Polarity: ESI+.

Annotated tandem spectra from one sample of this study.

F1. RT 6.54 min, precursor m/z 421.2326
421.233 1.00 [C18H39NaO7P+ (precursor)]
146.982 0.41 [C2H5NaO4P+]
321.144 0.32 [C12H27NaO6P+ (loss of C6H12O)]
221.055 0.12 [C6H15NaO5P+]
203.045 0.07 [C6H13NaO4P+]
90.977 0.05
80.948 0.03
322.148 0.02
141.089 0.01
216.922 0.01
151.909 0.01
120.966 0.01
149.096 0.01
280.066 0.01
292.096 0.01
135.155 0.01
128.023 0.01
53.064 0.01
What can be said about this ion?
C18H39NaO7P+; most likely C18H39O7P as [M+Na]+. No structure assigned. Likely class: Organic phosphoric acids and derivatives.
Candidates for C18H39O7P [M+Na]+, with the chance of each: Tri(butoxyethyl)phosphate, CCCCOCCOP(=O)(OCCOCCCC)OCCOCCCC, p=0.17 | other, p=0.83

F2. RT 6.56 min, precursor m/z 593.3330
301.154 1.00 [C17H21N2O3+]
180.102 0.59 [C10H14NO2+]
302.159 0.10
273.161 0.04 [C16H21N2O2+]
523.180 0.01
181.105 0.01
387.113 0.01
178.926 0.01
130.896 0.01
Best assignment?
The ion is C33H45N4O6+. Likely class: Tetrapyrroles and derivatives.

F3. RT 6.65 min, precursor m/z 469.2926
155.011 1.00 [C3H8O5P+]
98.984 0.43 [H4O4P+]
173.021 0.17 [C3H10O6P+]
229.047 0.13 [C6H14O7P+]
129.988 0.09
69.070 0.05 [C5H9+]
97.101 0.04 [C7H13+]
111.117 0.03
90.977 0.03
109.101 0.03
420.867 0.03
222.071 0.03
57.071 0.02
57.034 0.02
123.116 0.02
162.878 0.02
83.085 0.02
71.086 0.02
Best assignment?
Lipid LPG O-16:1 (C22H45O8P, [M+H]+); chains and positions are not fixed.

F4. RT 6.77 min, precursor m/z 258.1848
258.185 1.00 [C17H24NO+ (precursor)]
215.131 0.16 [C14H17NO+•]
228.138 0.07 [C15H18NO+ (loss of C2H6)]
243.161 0.06 [C16H21NO+•]
242.154 0.05 [C16H20NO+ (loss of CH4)]
58.066 0.04 [C3H8N+]
80.948 0.04
216.140 0.04
192.803 0.03
125.868 0.03
88.880 0.03
79.047 0.03
What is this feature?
The ion is C17H24NO+.

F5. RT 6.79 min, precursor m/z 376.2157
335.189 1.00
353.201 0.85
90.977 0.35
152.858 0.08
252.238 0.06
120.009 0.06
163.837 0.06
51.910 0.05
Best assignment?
Unknown.

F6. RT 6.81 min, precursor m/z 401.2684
151.076 1.00 [C9H11O2+]
191.106 0.13 [C12H15O2+]
129.988 0.13
135.117 0.05 [C10H15+]
189.091 0.05 [C12H13O2+]
95.086 0.04 [C7H11+]
263.201 0.04 [C17H27O2+ (loss of C8H10O2)]
149.133 0.04 [C11H17+]
152.081 0.04
177.091 0.04 [C11H13O2+]
121.101 0.04
81.070 0.03
107.086 0.03
90.954 0.03
292.763 0.03
401.273 0.03 [C25H37O4+ (precursor)]
128.953 0.03
180.198 0.03
150.912 0.03
80.948 0.03
63.079 0.02
57.070 0.02
Which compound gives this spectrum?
C25H37O4+; most likely C25H36O4 as [M+H]+. No structure assigned. Likely class: Prenol lipids.
Candidates for C25H36O4 [M+H]+, with the chance of each: 11'-carboxy-gamma-tocotrienol, CC(=CCCC1(C)CCc2cc(O)c(C)c(C)c2O1)CCC=C(C)CCC(=O)O, p=0.50 | other, p=0.50

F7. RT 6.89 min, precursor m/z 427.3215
151.075 1.00 [C9H11O2+]
191.106 0.24 [C12H15O2+]
149.096 0.11 [C10H13O+]
135.117 0.11 [C10H15+]
109.101 0.09 [C8H13+]
107.085 0.05 [C8H11+]
90.977 0.04
123.117 0.04 [C9H15+]
85.029 0.04 [C4H5O2+]
95.086 0.04 [C7H11+]
165.092 0.04
127.112 0.03
177.092 0.03
121.102 0.03
81.070 0.03
93.070 0.03
119.086 0.02
101.118 0.02
203.111 0.02
Which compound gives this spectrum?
The ion is C28H43O3+. Likely class: Prenol lipids.
Candidates for C28H42O3 [M+H]+, with the chance of each: 13'-Hydroxy-gamma-tocotrienol, CC(=CCCC(C)=CCCC(C)=CCCC1(C)CCc2cc(O)c(C)c(C)c2O1)CO, p=0.13 | CC(=CCCC1(C)CCc2cc(O)c(C)c(C)c2O1)CCC=C(C)CCC(=O)C(C)C (in silico), p=0.03 | other, p=0.84

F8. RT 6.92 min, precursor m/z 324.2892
62.060 1.00 [C2H8NO+]
95.086 0.13 [C7H11+]
81.070 0.13 [C6H9+]
324.290 0.09 [C20H38NO2+ (precursor)]
67.055 0.08 [C5H7+]
69.070 0.07 [C5H9+]
109.101 0.07 [C8H13+]
83.086 0.06 [C6H11+]
57.070 0.05 [C4H9+]
121.101 0.05 [C9H13+]
97.101 0.05 [C7H13+]
71.086 0.05 [C5H11+]
247.242 0.05 [C18H31+ (loss of C2H7NO2)]
265.252 0.04 [C18H33O+ (loss of C2H5NO)]
306.279 0.04
135.117 0.04
93.070 0.04
123.117 0.04
307.261 0.03
107.085 0.03
55.055 0.03
149.132 0.03
What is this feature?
Lipid NAE 18:2 (C20H37NO2, [M+H]+); chains and positions are not fixed.

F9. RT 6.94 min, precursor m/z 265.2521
265.252 1.00 [C18H33O+ (precursor)]
69.070 0.65 [C5H9+ (loss of C13H24O)]
95.085 0.64 [C7H11+ (loss of C11H22O)]
247.242 0.60 [C18H31+ (loss of H2O)]
83.086 0.59 [C6H11+ (loss of C12H22O)]
97.101 0.49 [C7H13+ (loss of C11H20O)]
81.070 0.48 [C6H9+ (loss of C12H24O)]
121.101 0.44 [C9H13+ (loss of C9H20O)]
109.102 0.40 [C8H13+ (loss of C10H20O)]
135.117 0.37 [C10H15+ (loss of C8H18O)]
55.055 0.31 [C4H7+]
129.988 0.31
149.133 0.30 [C11H17+ (loss of C7H16O)]
163.149 0.29 [C12H19+ (loss of C6H14O)]
111.117 0.26 [C8H15+ (loss of C10H18O)]
57.070 0.24 [C4H9+]
67.055 0.23 [C5H7+ (loss of C13H26O)]
107.086 0.20 [C8H11+ (loss of C10H22O)]
123.117 0.20 [C9H15+ (loss of C9H18O)]
93.070 0.17 [C7H9+ (loss of C11H24O)]
71.086 0.14 [C5H11+ (loss of C13H22O)]
62.982 0.10
What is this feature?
The ion is C18H33O+. Likely class: Fatty Acyls.

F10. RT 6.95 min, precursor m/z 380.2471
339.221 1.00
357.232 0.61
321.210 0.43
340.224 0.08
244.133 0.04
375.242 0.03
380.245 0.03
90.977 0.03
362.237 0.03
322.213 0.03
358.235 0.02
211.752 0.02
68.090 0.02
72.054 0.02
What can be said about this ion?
Unassigned.

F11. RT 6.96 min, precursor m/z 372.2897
62.060 1.00 [C2H8NO+]
90.977 0.47
93.070 0.24 [C7H9+]
79.054 0.22 [C6H7+]
105.070 0.21 [C8H9+]
131.086 0.20 [C10H11+]
67.055 0.20 [C5H7+]
119.086 0.18 [C9H11+]
81.070 0.16 [C6H9+]
91.054 0.16 [C7H7+]
159.117 0.16 [C12H15+]
95.086 0.15 [C7H11+]
107.085 0.14 [C8H11+]
157.101 0.13 [C12H13+]
147.117 0.13 [C11H15+]
133.101 0.13 [C10H13+]
121.101 0.11 [C9H13+]
145.101 0.11 [C11H13+]
117.070 0.11 [C9H9+]
143.085 0.06 [C11H11+]
372.292 0.06 [C24H38NO2+ (precursor)]
69.070 0.06 [C5H9+]
Best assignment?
Level 3: NAE 22:6 | C24H37NO2 | [M+H]+.

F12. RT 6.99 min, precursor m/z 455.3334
455.335 1.00 [C24H48NaO6+ (precursor)]
115.037 0.32 [C3H8NaO3+]
363.287 0.03 [C21H40NaO3+ (loss of C3H8O3)]
95.085 0.02 [C7H11+]
90.977 0.01
380.391 0.01
373.675 0.01
121.101 0.01
221.991 0.01
174.977 0.01
89.060 0.01
64.978 0.01
Identity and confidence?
C24H48NaO6+; most likely C24H48O6 as [M+Na]+. No structure assigned.
